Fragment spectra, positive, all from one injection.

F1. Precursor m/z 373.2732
355.2633, 10000 "C24H35O2+";
356.2662, 2866;
109.0654, 1663 "C7H9O+";
245.1538, 1428 "C16H21O2+";
71.0866, 1140 "C5H11+";
129.1279, 1067 "C8H17O+";
95.0863, 991 "C7H11+";
109.1016, 963 "C8H13+";
89.0607, 847;
357.2773, 814;
339.2673, 725;
81.0708, 707 "C6H9+";
101.0607, 693 "C5H9O2+";
227.1431, 667 "C16H19O+";
123.1172, 647 "C9H15+";
83.0865, 643 "C6H11+";
337.2520, 641 "C24H33O+";
73.0294, 600 "C3H5O2+"
The ion is C24H37O3+. Confidence 1.00. Elutes at 14.7 min.

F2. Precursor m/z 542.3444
482.3243, 10000 "C28H45NNaO4+";
542.3454, 6226 "C30H49NNaO6+ precursor";
413.2663, 3909 "C24H38NaO4+";
483.3277, 3081;
414.2700, 808;
484.3318, 445;
105.0705, 407 "C8H9+";
357.2700, 300
C30H49NNaO6+; most likely C30H49NO6 as [M+Na]+. No structure assigned. Likely class: Steroids and steroid derivatives. Confidence 0.91. Elutes at 14.7 min.
Ranked candidates for C30H49NO6 [M+Na]+: CCOC(=O)NCCC(C)C1CCC2C3C(OC(C)=O)CC4CC(OC(C)=O)CCC4(C)C3CCC12C (0.05) | COC(=O)CCC(C)C1CCC2C3C(OC(C)=O)CC4CC(O)CCC4(C)C3C(NC(C)C)C(=O)C12C (0.04) | CC(=O)OC1CCC2(C)C(C1)CC(O)C1C2CCC2(C)C(C(C)CCC(=O)NCCCC(=O)O)CCC12 (in silico) (0.03) | none of these (0.88)

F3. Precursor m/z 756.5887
367.3209, 10000 "C23H43O3+";
95.0864, 2949 "C7H11+";
368.3240, 2615;
83.0864, 2476 "C6H11+";
81.0708, 2350 "C6H9+";
390.2759, 1904 "C20H41NO4P+";
97.1019, 1853 "C7H13+";
69.0710, 1803 "C5H9+";
109.1018, 1721 "C8H13+";
67.0553, 1526 "C5H7+";
292.3001, 1315 "C20H38N+";
71.0866, 1305 "C5H11+";
121.1017, 1256 "C9H13+";
57.0711, 1246;
135.1174, 1124 "C10H15+";
107.0863, 978 "C8H11+";
111.1174, 933 "C8H15+";
85.1019, 883 "C6H13+"
C43H83NO7P+; most likely C43H82NO7P as [M+H]+. No structure assigned. Confidence 0.98. Elutes at 14.7 min.

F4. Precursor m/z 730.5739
339.2898, 10000 "C21H39O3+";
367.3208, 2898 "C23H43O3+";
95.0864, 2432 "C7H11+";
83.0864, 2322 "C6H11+";
340.2928, 2312;
81.0708, 2032 "C6H9+";
69.0709, 1985 "C5H9+";
97.1020, 1984 "C7H13+";
121.1017, 1615 "C9H13+";
392.2925, 1583 "C20H43NO4P+";
294.3158, 1417 "C20H40N+";
67.0553, 1404 "C5H7+";
109.1018, 1378 "C8H13+";
135.1173, 1342 "C10H15+";
71.0866, 1177 "C5H11+";
57.0710, 1037;
111.1172, 1001 "C8H15+";
149.1326, 845 "C11H17+"
The ion is C41H81NO7P+. Confidence 1.00. Elutes at 14.8 min.

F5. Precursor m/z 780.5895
389.3047, 10000 "C25H41O3+";
81.0708, 5952 "C6H9+";
71.0866, 5493 "C5H11+";
95.0864, 5215 "C7H11+";
67.0552, 4414 "C5H7+";
57.0710, 4358 "C4H9+";
85.1020, 3601 "C6H13+";
93.0707, 3250 "C7H9+";
121.1016, 3247 "C9H13+";
69.0709, 2832 "C5H9+";
390.3100, 2625;
294.3157, 2615 "C20H40N+";
83.0863, 2573 "C6H11+";
79.0551, 2507 "C6H7+";
91.0550, 2241 "C7H7+";
109.1016, 2205 "C8H13+";
392.2921, 2142 "C20H43NO4P+";
57.0347, 2117
The ion is C45H83NO7P+. Likely class: Glycerophospholipids. Confidence 0.96. Elutes at 14.8 min.

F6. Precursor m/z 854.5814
89.0606, 10000 "C4H9O2+";
71.0866, 3999 "C5H11+";
133.0863, 3853 "C6H13O3+";
135.0809, 3611 "C9H11O+";
87.0451, 3066 "C4H7O2+";
173.0962, 2759 "C12H13O+";
247.2059, 2644 "C17H27O+";
86.0609, 2520;
85.1018, 2214 "C6H13+";
227.0834, 2106;
291.2318, 1804 "C19H31O2+";
184.0737, 1652 "C9H12O4+•";
147.0809, 1432 "C10H11O+";
117.0551, 1348 "C5H9O3+";
121.0654, 1204 "C8H9O+";
337.2537, 640 "C24H33O+";
73.0292, 578 "C3H5O2+";
191.1070, 577 "C12H15O2+"
The ion is C43H84NO15+. Confidence 0.93. Elutes at 14.9 min.

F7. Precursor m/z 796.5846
135.0809, 10000 "C9H11O+";
173.0960, 5444 "C12H13O+";
655.5655, 5415 "C43H75O4+";
227.0838, 4700 "C11H16O3P+";
95.0863, 3528 "C7H11+";
100.1127, 3315 "C6H14N+";
71.0866, 3196 "C5H11+";
191.1071, 3140 "C12H15O2+";
81.0708, 2769 "C6H9+";
109.1020, 2406 "C8H13+";
656.5667, 2405;
57.0710, 2214;
85.1020, 2183 "C6H13+";
119.0860, 2069 "C9H11+";
67.0554, 1938;
83.0864, 1919 "C6H11+";
105.0705, 1643 "C8H9+";
395.0936, 1624
phosphatidylethanolamine; PE 40:4; C45H82NO8P; [M+H]+. Elutes at 14.9 min.

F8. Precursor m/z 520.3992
146.1178, 10000 "C7H16NO2+";
339.2683, 7104;
321.2580, 5078;
484.3785, 4080 "C31H50NO3+";
76.0403, 2795;
104.0713, 2197;
357.2792, 2191;
340.2718, 2062;
215.1798, 1997 "C16H23+";
485.3824, 1677;
229.1593, 1638 "C16H21O+";
228.1599, 1302 "C12H22NO3+";
322.2638, 1132;
442.3317, 1042;
135.1172, 991 "C10H15+";
147.1191, 968;
211.1484, 947 "C16H19+";
225.1640, 822 "C17H21+"
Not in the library, but it fragments like Val-DCA (CC(C)C(NC(=O)CCC(C)C1CCC2C3CCC4CC(O)CCC4(C)C3CC(O)C12C)C(=O)O) offset by +28.0313 = +C2H4. That gives C31H53NO5 ([M+H]+). The scaffold is a hypothesis. Elutes at 14.9 min.

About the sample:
Species: Fusarium fujikuroi
Mass spectrometer: Q Exactive
Study design: Fusarium fujikuroi was grown in high- or low-nitrogen ICI medium, with or without conditioned medium from Ralstonia solanacearum GMI1000 or its ralsolamycin-deficient ΔrmyA mutant. The study asks how the bacterial lipopeptide ralsolamycin changes fungal secondary metabolite production.
Material: culture extract
Medium: high-nitrogen ICI medium (60 mM NH4NO3)
Treatment: unconditioned medium control
Title: Fusarium
